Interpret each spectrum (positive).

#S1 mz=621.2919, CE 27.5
138.0913 (rel. int. 100.0) C8H12NO+; 245.0919 (rel. int. 42.5) C13H13N2O3+; 259.1071 (rel. int. 8.1) C14H15N2O3+; 271.1074 (rel. int. 34.3) C15H15N2O3+; 315.0970 (rel. int. 41.5) C16H15N2O5+; 317.1127 (rel. int. 21.1) C16H17N2O5+; 436.1873 (rel. int. 13.0) C24H26N3O5+; 454.1970 (rel. int. 80.3) C24H28N3O6+; 591.2808 (rel. int. 50.2) C32H39N4O7+ loss of CH2O; 621.2903 (rel. int. 12.7) C33H41N4O8+ precursor
Interpretation: C33H41N4O8+; most likely C33H40N4O8 as [M+H]+. No structure assigned. Likely class: Tetrapyrroles and derivatives.

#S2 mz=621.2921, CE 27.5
138.0914 (rel. int. 100.0) C8H12NO+; 245.0917 (rel. int. 42.2) C13H13N2O3+; 271.1076 (rel. int. 33.1) C15H15N2O3+; 299.1022 (rel. int. 9.1) C16H15N2O4+; 315.0974 (rel. int. 44.0) C16H15N2O5+; 317.1127 (rel. int. 21.4) C16H17N2O5+; 436.1856 (rel. int. 13.0) C21H28N2O8+•; 454.1971 (rel. int. 89.8) C24H28N3O6+; 591.2806 (rel. int. 56.5) C32H39N4O7+ loss of CH2O; 621.2898 (rel. int. 14.2) C33H41N4O8+ precursor
Interpretation: C33H41N4O8+; most likely C33H40N4O8 as [M+H]+. No structure assigned. Likely class: Tetrapyrroles and derivatives.

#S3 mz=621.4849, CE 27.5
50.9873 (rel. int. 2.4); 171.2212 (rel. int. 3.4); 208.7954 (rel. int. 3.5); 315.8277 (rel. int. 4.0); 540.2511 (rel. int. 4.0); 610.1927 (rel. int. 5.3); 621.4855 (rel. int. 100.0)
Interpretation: Unknown.

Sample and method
Study organism: Ginkgo biloba
MS platform: Q Exactive
Title: Reference metabolome of Ginkgo biloba, several tissues, redundant spectra removed
